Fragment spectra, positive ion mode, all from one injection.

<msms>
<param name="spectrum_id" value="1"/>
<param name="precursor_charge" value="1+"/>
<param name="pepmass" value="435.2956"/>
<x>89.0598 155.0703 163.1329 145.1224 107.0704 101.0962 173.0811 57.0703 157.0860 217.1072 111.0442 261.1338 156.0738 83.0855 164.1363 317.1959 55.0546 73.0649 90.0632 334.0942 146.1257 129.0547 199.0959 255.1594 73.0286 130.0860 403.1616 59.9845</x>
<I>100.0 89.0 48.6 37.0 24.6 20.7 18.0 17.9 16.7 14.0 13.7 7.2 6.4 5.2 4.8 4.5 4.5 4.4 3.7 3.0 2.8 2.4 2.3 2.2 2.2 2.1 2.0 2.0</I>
<annotation>"C4H9O2+" "C8H11O3+" "C8H19O3+" "C8H17O2+" "C4H11O3+" "C6H13O+" "C8H13O4+" "C4H9+" "C8H13O3+" "C10H17O5+" "C6H7O2+" "C12H21O6+" "" "C6H11+" "" "C16H29O6+" "C4H7+" "C4H9O+" "" "" "" "C6H9O3+" "C10H15O4+" "" "C3H5O2+" "" "" ""</annotation>
</msms>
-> Putatively Bis[2-(2-butoxyethoxy)ethyl] hexandioate (C22H42O8, [M+H]+): O(CCOCCCC)CCOC(=O)CCCCC(=O)OCCOCCOCCCC. Eluted at 370 s.

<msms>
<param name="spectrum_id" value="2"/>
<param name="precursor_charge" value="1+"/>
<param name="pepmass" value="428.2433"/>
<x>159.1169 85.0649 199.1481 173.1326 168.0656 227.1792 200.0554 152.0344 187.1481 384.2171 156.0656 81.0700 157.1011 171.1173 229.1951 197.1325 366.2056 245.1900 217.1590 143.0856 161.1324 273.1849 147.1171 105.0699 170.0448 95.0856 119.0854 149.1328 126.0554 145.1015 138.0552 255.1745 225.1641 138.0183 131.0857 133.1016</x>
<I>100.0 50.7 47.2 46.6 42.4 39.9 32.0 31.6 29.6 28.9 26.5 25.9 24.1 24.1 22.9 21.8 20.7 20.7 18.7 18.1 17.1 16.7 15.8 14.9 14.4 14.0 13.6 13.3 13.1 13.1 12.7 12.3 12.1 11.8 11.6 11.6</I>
<annotation>"" "C5H9O+" "C15H19+" "C13H17+" "C8H10NO3+" "C17H23+" "C8H10NO5+" "C7H6NO3+" "C14H19+" "C23H30NO4+ (C2H4O lost)" "C7H10NO3+" "C6H9+" "C12H13+" "C13H15+" "C17H25+" "C15H17+" "C23H28NO3+ (C2H6O2 lost)" "C17H25O+" "C15H21O+" "C11H11+" "" "C18H25O2+" "C11H15+" "C8H9+" "C7H8NO4+" "C7H11+" "C9H11+" "C11H17+" "C6H8NO2+" "C11H13+" "C7H8NO2+" "C18H23O+" "C17H21+" "C6H4NO3+" "C10H11+" "C10H13+"</annotation>
</msms>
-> Composition C25H34NO5+; not identified further. Eluted at 370 s.

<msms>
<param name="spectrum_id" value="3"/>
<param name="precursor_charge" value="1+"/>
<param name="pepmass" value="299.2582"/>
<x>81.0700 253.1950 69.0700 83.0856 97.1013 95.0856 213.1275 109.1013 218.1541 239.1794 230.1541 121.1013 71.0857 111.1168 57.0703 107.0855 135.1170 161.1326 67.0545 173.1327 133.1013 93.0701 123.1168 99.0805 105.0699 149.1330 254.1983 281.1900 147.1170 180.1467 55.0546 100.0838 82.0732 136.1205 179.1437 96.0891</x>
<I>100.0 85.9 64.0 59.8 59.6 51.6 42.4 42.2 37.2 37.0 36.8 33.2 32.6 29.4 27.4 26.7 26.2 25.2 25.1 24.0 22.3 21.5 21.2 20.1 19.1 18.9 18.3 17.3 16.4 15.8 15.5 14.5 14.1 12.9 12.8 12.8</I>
<annotation>"C6H9+" "" "C5H9+" "C6H11+" "C7H13+" "C7H11+" "" "C8H13+" "" "" "" "C9H13+" "C5H11+" "C8H15+" "C4H9+" "C8H11+" "C10H15+" "" "C5H7+" "" "C10H13+" "C7H9+" "C9H15+" "C6H11O+" "C8H9+" "C11H17+" "" "" "C11H15+" "" "C4H7+" "" "" "" "" ""</annotation>
</msms>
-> Composition C18H35O3+; not identified further. Eluted at 375 s.
Ranked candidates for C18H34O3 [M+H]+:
- FA 18:1+1O, CCCCCCCCC1OC1CCCCCCCC(=O)O: 0.11
- 10-Oxooctadecanoic acid, CCCCCCCCC(=O)CCCCCCCCC(=O)O: 0.04
- something else: 0.85

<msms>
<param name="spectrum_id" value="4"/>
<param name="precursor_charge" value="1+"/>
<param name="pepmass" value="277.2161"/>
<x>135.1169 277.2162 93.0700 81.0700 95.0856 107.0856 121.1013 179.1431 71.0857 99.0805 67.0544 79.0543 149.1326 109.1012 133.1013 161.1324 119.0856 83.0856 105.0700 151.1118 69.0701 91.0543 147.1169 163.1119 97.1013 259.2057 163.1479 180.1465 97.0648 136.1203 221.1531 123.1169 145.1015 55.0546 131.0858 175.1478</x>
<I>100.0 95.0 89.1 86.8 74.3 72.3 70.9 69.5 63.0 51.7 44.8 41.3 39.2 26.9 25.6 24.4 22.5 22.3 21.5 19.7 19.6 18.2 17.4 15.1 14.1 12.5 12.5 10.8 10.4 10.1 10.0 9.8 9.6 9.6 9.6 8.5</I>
<annotation>"C10H15+" "C18H29O2+ precursor" "C7H9+" "C6H9+" "C7H11+" "C8H11+" "C9H13+" "C12H19O+ (C6H10O lost)" "C5H11+" "C6H11O+" "C5H7+" "C6H7+" "C11H17+" "C8H13+" "C10H13+" "" "C9H11+" "C6H11+" "C8H9+" "C10H15O+" "C5H9+" "C7H7+" "C11H15+" "C11H15O+" "C7H13+" "C18H27O+ (H2O lost)" "C12H19+" "" "C6H9O+" "" "C14H21O2+ (C4H8 lost)" "C9H15+" "C11H13+" "C4H7+" "C10H11+" "C13H19+"</annotation>
</msms>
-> Composition C18H29O2+; not identified further. Eluted at 375 s.

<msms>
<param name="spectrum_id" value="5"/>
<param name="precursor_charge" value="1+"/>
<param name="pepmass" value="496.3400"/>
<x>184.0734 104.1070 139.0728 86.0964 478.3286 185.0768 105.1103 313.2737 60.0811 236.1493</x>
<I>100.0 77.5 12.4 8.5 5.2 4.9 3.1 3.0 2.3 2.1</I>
<annotation>"C5H15NO4P+" "C5H14NO+" "" "C5H12N+" "C24H49NO6P+ (H2O lost)" "" "" "" "" ""</annotation>
</msms>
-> Lipid: LPC 16:0 (C24H50NO7P, [M+H]+). The spectrum gives chain length, not branching or attachment site. Eluted at 380 s.

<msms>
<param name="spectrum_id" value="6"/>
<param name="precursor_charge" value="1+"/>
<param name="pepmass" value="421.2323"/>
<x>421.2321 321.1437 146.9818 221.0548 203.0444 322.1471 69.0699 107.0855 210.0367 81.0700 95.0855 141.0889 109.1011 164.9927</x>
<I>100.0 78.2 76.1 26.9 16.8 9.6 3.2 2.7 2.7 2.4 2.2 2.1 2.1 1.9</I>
<annotation>"C18H39NaO7P+ precursor" "C12H27NaO6P+" "C2H5NaO4P+" "C6H15NaO5P+" "C6H13NaO4P+" "" "C5H9+" "" "" "" "" "" "" ""</annotation>
</msms>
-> C18H39NaO7P+; most likely C18H39O7P as [M+Na]+. No structure assigned. Class: Organic phosphoric acids and derivatives. Eluted at 383 s.
Ranked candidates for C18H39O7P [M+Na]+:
- Tri(butoxyethyl)phosphate, CCCCOCCOP(=O)(OCCOCCCC)OCCOCCCC: 0.17
- something else: 0.83

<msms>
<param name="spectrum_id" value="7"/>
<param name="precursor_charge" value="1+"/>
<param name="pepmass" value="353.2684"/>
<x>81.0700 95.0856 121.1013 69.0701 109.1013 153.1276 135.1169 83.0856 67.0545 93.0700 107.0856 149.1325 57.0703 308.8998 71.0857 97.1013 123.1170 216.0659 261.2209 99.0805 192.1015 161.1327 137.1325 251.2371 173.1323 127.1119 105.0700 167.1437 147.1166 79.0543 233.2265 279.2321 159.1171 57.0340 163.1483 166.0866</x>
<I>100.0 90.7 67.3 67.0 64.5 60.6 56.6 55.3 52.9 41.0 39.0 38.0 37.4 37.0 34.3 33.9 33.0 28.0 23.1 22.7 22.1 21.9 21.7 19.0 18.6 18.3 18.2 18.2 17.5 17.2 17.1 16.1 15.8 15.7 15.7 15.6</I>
<annotation>"C6H9+" "C7H11+" "C9H13+" "C5H9+" "C8H13+" "C10H17O+" "C10H15+" "C6H11+" "C5H7+" "C7H9+" "C8H11+" "C11H17+" "C4H9+" "" "C5H11+" "C7H13+" "C9H15+" "" "C18H29O+ (C3H8O3 lost)" "C6H11O+" "" "" "C10H17+" "C17H31O+" "C13H17+" "C8H15O+" "C8H9+" "C11H19O+" "C11H15+" "C6H7+" "C17H29+" "C18H31O2+ (C3H6O2 lost)" "" "C3H5O+" "C12H19+" ""</annotation>
</msms>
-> Composition C21H37O4+; not identified further. Eluted at 385 s.

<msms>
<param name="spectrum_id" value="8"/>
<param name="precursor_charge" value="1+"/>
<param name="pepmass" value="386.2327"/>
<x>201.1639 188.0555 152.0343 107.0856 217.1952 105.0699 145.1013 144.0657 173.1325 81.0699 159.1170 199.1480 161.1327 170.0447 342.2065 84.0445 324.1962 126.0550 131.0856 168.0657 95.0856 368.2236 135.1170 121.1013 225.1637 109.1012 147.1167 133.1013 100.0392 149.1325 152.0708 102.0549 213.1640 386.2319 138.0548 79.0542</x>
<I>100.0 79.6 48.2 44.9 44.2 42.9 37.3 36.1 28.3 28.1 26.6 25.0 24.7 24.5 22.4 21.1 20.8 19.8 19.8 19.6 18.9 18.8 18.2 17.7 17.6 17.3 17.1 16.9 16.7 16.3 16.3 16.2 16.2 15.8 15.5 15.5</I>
<annotation>"C15H21+" "" "C7H6NO3+" "C8H11+" "C16H25+" "C8H9+" "C11H13+" "C6H10NO3+" "C13H17+" "C6H9+" "" "C15H19+" "" "C7H8NO4+" "C21H28NO3+ (C2H4O lost)" "C4H6NO+" "C21H26NO2+ (C2H6O2 lost)" "C6H8NO2+" "C10H11+" "C8H10NO3+" "C7H11+" "C23H30NO3+ (H2O lost)" "C10H15+" "C9H13+" "C17H21+" "C8H13+" "C11H15+" "C10H13+" "C4H6NO2+" "C11H17+" "C8H10NO2+" "C4H8NO2+" "C16H21+" "C23H32NO4+ precursor" "C7H8NO2+" "C6H7+"</annotation>
</msms>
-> C23H32NO4+; most likely C23H31NO4 as [M+H]+. No structure assigned. Eluted at 385 s.

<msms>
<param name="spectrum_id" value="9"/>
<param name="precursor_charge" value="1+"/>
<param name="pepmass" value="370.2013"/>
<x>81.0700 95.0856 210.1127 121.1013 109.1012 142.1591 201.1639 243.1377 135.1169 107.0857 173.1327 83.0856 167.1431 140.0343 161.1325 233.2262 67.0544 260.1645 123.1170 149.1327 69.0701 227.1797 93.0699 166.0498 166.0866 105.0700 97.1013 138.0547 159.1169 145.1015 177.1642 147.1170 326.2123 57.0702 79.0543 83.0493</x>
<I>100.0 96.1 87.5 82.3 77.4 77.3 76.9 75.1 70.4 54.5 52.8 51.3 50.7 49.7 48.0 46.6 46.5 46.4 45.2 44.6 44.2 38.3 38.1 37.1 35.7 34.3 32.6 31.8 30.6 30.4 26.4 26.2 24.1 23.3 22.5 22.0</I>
<annotation>"C6H9+" "C7H11+" "C11H16NO3+" "C9H13+" "C8H13+" "C9H20N+" "C15H21+" "C16H19O2+" "C10H15+" "C8H11+" "C13H17+" "C6H11+" "C11H19O+" "C6H6NO3+" "" "" "C5H7+" "C16H22NO2+" "C9H15+" "C11H17+" "C5H9+" "C17H23+" "C7H9+" "C8H8NO3+" "C9H12NO2+" "C8H9+" "C7H13+" "C7H8NO2+" "" "C11H13+" "C13H21+" "C11H15+" "C21H28NO2+ (CO2 lost)" "C4H9+" "C6H7+" "C5H7O+"</annotation>
</msms>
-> Best ion formula, uncertain: C22H28NO4+. Another ion of the same compound would help confirm this. Eluted at 388 s.

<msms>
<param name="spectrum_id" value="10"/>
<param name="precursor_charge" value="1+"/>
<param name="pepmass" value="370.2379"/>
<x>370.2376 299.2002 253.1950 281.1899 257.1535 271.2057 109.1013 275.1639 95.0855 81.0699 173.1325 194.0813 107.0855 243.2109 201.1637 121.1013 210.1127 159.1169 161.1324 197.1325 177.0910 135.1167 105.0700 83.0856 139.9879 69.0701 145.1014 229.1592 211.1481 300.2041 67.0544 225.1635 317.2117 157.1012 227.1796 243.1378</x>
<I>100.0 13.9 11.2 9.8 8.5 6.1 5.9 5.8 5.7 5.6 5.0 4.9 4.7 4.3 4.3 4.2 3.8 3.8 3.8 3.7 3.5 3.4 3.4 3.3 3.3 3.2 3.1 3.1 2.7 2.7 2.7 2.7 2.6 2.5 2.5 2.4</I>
<annotation>"C23H32NO3+ precursor" "C20H27O2+ (C3H5NO lost)" "C19H25+" "C20H25O+ (C3H7NO2 lost)" "C17H21O2+" "C19H27O+ (C4H5NO2 lost)" "C8H13+" "C17H23O3+ (C6H9N lost)" "C7H11+" "C6H9+" "C13H17+" "C10H12NO3+" "C8H11+" "C18H27+" "C15H21+" "C9H13+" "C11H16NO3+" "" "" "C15H17+" "C11H13O2+" "C10H15+" "C8H9+" "C6H11+" "" "C5H9+" "C11H13+" "C16H21O+" "C16H19+" "" "C5H7+" "C17H21+" "C20H29O3+ (C3H3N lost)" "C12H13+" "C17H23+" "C16H19O2+"</annotation>
</msms>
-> Best ion formula, uncertain: C23H32NO3+. Eluted at 390 s.

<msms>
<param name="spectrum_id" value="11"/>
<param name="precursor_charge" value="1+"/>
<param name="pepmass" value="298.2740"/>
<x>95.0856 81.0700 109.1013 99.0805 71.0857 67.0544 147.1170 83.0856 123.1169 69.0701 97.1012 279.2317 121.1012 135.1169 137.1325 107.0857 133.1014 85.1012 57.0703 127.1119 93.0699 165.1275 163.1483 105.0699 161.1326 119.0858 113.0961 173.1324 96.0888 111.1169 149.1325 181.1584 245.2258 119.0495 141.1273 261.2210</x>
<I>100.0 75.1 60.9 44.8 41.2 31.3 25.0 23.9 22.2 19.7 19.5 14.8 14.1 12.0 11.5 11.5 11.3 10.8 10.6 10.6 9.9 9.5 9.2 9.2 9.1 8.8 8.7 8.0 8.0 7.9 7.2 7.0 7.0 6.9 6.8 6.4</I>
<annotation>"C7H11+" "C6H9+" "C8H13+" "C6H11O+" "C5H11+" "C5H7+" "C11H15+" "C6H11+" "C9H15+" "C5H9+" "C7H13+" "" "C9H13+" "C10H15+" "C10H17+" "C8H11+" "C10H13+" "C6H13+" "C4H9+" "C8H15O+" "C7H9+" "" "C12H19+" "C8H9+" "" "C9H11+" "C7H13O+" "" "" "C8H15+" "C11H17+" "C12H21O+" "C18H29+ (2 H2O + NH3 lost)" "" "C9H17O+" ""</annotation>
</msms>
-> Composition C18H36NO2+; not identified further. Eluted at 393 s.

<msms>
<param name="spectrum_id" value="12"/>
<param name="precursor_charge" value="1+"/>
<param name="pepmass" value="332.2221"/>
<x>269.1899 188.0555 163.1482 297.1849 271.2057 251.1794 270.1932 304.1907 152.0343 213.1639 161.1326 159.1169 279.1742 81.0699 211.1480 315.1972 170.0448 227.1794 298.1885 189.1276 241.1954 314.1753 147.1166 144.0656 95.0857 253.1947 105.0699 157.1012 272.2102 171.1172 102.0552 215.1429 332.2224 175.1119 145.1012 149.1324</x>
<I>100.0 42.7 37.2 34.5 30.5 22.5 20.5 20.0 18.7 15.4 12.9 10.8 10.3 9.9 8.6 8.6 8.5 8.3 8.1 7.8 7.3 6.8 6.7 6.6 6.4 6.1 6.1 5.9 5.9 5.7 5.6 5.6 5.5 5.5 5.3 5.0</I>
<annotation>"C19H25O+ (CH5NO2 lost)" "" "C12H19+" "C20H25O2+ (H2O + NH3 lost)" "C19H27O+ (CH3NO2 lost)" "C19H23+ (CH7NO3 lost)" "" "C18H26NO3+ (C2H4 lost)" "C7H6NO3+" "C16H21+" "" "" "C20H23O+ (2 H2O + NH3 lost)" "C6H9+" "C16H19+" "" "" "C17H23+" "" "C13H17O+" "C18H25+ (C2H5NO3 lost)" "" "C11H15+" "" "C7H11+" "C19H25+ (CH5NO3 lost)" "C8H9+" "C12H13+" "" "C13H15+" "" "C15H19O+" "C20H30NO3+ precursor" "C12H15O+" "C11H13+" "C11H17+"</annotation>
</msms>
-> Composition C20H30NO3+; not identified further. Eluted at 395 s.

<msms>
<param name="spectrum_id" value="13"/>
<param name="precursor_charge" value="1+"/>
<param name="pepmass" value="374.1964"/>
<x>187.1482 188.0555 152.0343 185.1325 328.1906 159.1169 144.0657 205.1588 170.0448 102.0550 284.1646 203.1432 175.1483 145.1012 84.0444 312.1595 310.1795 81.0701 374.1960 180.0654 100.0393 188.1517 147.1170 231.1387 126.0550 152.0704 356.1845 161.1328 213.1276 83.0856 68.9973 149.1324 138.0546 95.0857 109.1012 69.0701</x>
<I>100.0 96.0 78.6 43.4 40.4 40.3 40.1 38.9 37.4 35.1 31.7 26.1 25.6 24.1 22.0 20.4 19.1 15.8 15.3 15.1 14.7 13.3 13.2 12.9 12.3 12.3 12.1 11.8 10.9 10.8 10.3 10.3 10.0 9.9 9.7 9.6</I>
<annotation>"C14H19+" "C7H10NO5+" "C7H6NO3+" "C14H17+" "C20H26NO3+ (CH2O2 lost)" "" "C6H10NO3+" "C14H21O+" "C7H8NO4+" "C4H8NO2+" "C18H22NO2+ (C3H6O3 lost)" "C14H19O+" "C13H19+" "C11H13+" "C4H6NO+" "C19H22NO3+ (C2H6O2 lost)" "C20H24NO2+ (CH2O2 + H2O lost)" "C6H9+" "C21H28NO5+ precursor" "C9H10NO3+" "C4H6NO2+" "" "C11H15+" "C15H19O2+" "C6H8NO2+" "C8H10NO2+" "" "" "C15H17O+" "C6H11+" "C3HO2+" "C11H17+" "C7H8NO2+" "C7H11+" "C8H13+" "C5H9+"</annotation>
</msms>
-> C21H28NO5+; most likely C21H27NO5 as [M+H]+. No structure assigned. Eluted at 398 s.

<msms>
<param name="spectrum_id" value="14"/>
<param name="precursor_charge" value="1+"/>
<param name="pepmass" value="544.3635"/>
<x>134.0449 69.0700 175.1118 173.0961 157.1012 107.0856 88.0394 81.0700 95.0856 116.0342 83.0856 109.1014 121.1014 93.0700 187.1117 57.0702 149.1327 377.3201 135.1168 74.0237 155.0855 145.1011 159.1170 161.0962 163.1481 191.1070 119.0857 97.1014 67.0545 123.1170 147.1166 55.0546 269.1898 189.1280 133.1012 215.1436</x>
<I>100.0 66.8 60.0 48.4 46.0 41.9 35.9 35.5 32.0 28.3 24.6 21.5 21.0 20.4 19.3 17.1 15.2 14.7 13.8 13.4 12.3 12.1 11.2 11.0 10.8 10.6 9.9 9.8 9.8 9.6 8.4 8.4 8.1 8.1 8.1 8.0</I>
<annotation>"C4H8NO4+" "C5H9+" "C12H15O+" "C12H13O+" "C12H13+" "C8H11+" "C3H6NO2+" "C6H9+" "C7H11+" "C4H6NO3+" "C6H11+" "C8H13+" "C9H13+" "C7H9+" "C13H15O+" "C4H9+" "C11H17+" "C28H41+" "C10H15+" "C2H4NO2+" "C12H11+" "C11H13+" "" "C11H13O+" "C12H19+" "C12H15O2+" "C9H11+" "C7H13+" "C5H7+" "C9H15+" "C11H15+" "C4H7+" "C19H25O+" "C13H17O+" "C10H13+" "C15H19O+"</annotation>
</msms>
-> Composition C32H50NO6+; not identified further. Eluted at 400 s.

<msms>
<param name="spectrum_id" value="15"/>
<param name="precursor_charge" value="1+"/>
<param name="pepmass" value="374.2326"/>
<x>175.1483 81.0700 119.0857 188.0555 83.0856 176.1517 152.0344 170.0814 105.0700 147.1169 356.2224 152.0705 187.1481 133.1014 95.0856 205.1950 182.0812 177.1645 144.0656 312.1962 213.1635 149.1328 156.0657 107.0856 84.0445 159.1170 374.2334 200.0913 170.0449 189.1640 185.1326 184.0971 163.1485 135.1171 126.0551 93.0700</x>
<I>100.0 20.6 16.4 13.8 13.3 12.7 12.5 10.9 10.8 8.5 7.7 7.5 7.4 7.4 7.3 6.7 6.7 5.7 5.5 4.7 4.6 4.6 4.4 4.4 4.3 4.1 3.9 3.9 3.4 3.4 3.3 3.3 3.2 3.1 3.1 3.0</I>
<annotation>"C13H19+" "C6H9+" "C9H11+" "" "C6H11+" "" "C7H6NO3+" "C8H12NO3+" "C8H9+" "C11H15+" "C22H30NO3+ (H2O lost)" "C8H10NO2+" "C14H19+" "C10H13+" "C7H11+" "C15H25+" "C9H12NO3+" "C13H21+" "C6H10NO3+" "" "C16H21+" "C11H17+" "C7H10NO3+" "" "" "" "C22H32NO4+ precursor" "C9H14NO4+" "C7H8NO4+" "C14H21+" "" "C9H14NO3+" "C12H19+" "C10H15+" "C6H8NO2+" ""</annotation>
</msms>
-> Tentative: Equisetin (C22H31NO4, [M+H]+), CC=CC1C=CC2CC(C)CCC2C1(C)C(O)=C1C(=O)C(CO)N(C)C1=O, or a close isomer. Compound class: Organoheterocyclic compounds > Pyrrolidines. Eluted at 400 s.

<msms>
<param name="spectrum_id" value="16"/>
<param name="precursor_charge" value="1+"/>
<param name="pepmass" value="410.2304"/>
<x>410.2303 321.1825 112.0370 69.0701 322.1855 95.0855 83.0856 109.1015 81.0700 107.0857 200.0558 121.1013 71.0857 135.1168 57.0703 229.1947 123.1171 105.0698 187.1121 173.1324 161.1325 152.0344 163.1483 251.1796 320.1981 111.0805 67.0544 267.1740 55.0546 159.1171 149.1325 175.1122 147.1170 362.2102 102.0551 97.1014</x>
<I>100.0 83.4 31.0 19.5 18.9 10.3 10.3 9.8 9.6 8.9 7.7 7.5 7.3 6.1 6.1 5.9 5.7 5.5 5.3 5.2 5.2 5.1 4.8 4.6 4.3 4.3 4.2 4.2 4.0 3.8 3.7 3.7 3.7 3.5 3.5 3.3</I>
<annotation>"C23H33NNaO4+ precursor" "C20H26NaO2+ (C3H7NO2 lost)" "C3H7NNaO2+" "C5H9+" "" "C7H11+" "C6H11+" "C8H13+" "C6H9+" "C8H11+" "" "C9H13+" "C5H11+" "C10H15+" "C4H9+" "C17H25+" "C9H15+" "C8H9+" "C13H15O+" "C13H17+" "" "C7H6NO3+" "C12H19+" "C19H23+" "C20H27NNaO+ (C3H6O3 lost)" "C7H11O+" "C5H7+" "C19H23O+" "C4H7+" "" "C11H17+" "C12H15O+" "C11H15+" "C22H29NNaO2+ (CH4O2 lost)" "C4H8NO2+" ""</annotation>
</msms>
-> C23H33NNaO4+; most likely C23H33NO4 as [M+Na]+. No structure assigned. Eluted at 400 s.

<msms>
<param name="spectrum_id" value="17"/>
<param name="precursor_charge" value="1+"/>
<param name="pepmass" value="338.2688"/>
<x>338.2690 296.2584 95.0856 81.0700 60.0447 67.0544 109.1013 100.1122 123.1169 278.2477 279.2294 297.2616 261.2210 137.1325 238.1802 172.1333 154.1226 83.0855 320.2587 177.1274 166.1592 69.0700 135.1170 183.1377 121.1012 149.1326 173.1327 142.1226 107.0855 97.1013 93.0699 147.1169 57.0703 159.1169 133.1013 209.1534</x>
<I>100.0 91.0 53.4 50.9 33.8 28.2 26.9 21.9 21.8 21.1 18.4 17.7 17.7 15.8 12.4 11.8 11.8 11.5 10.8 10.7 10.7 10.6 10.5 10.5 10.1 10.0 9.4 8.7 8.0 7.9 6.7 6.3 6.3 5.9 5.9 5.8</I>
<annotation>"C20H36NO3+ precursor" "C18H34NO2+ (C2H2O lost)" "C7H11+" "C6H9+" "C2H6NO+" "C5H7+" "C8H13+" "C6H14N+" "C9H15+" "C18H32NO+ (C2H4O2 lost)" "" "" "C18H29O+ (C2H7NO2 lost)" "C10H17+" "C14H24NO2+" "C9H18NO2+" "C9H16NO+" "C6H11+" "C20H34NO2+ (H2O lost)" "C12H17O+" "C11H20N+" "C5H9+" "C10H15+" "C11H19O2+" "C9H13+" "C11H17+" "C13H17+" "C8H16NO+" "C8H11+" "C7H13+" "C7H9+" "C11H15+" "C4H9+" "" "C10H13+" "C13H21O2+"</annotation>
</msms>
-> Composition C20H36NO3+; not identified further. Eluted at 403 s.

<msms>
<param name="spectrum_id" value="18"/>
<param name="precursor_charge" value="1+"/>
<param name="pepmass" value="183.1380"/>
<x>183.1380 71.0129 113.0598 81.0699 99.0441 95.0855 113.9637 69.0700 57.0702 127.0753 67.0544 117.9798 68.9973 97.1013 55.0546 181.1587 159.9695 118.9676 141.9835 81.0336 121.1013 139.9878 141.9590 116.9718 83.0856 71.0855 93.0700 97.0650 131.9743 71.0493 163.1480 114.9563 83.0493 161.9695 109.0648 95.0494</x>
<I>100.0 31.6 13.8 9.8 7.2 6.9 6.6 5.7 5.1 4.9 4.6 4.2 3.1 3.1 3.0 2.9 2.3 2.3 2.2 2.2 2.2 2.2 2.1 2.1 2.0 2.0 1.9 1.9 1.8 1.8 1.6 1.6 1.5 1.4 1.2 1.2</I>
<annotation>"C11H19O2+ precursor" "C3H3O2+" "C6H9O2+ (C5H10 lost)" "C6H9+" "C5H7O2+ (C6H12 lost)" "C7H11+ (C4H8O2 lost)" "" "C5H9+" "C4H9+" "C7H11O2+ (C4H8 lost)" "C5H7+" "" "C3HO2+" "C7H13+ (C4H6O2 lost)" "C4H7+" "" "" "" "" "C5H5O+" "C9H13+ (C2H6O2 lost)" "" "" "" "C6H11+" "C5H11+" "C7H9+ (C4H10O2 lost)" "C6H9O+ (C5H10O lost)" "" "C4H7O+" "" "" "C5H7O+" "" "" ""</annotation>
</msms>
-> C11H19O2+; most likely C11H18O2 as [M+H]+. No structure assigned. Eluted at 403 s.
Ranked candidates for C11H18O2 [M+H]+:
- 2-hexyl-2,3-dihydropyran-4-one, CCCCCCC1CC(=O)C=CO1: 0.14
- something else: 0.86

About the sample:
Listed for the study as a whole: Alternaria sp. CIGOM4, Penicillium echinulatum CONTIG4, Biatriospora sp. CIGOM2, Penicillium sp. CIGOM10
Instrument: Q Exactive Plus
Study design: Fungal strains from deep-sea sediments of the Gulf of Mexico were grown on rice medium under different temperature and light conditions (OSMAC) to explore chemical diversity and antimicrobial potential. Extracts were profiled by LC-MS/MS and molecular networking.
Extract: methanol-chloroform 1:1, defatted with hexane
Material: fungal solid rice culture extract
Title: SELECTED DEEP SEA SEDIMENT FUNGI CIGOM 20211012
Tags: marine fungi, deep-sea sediments, metabolomics
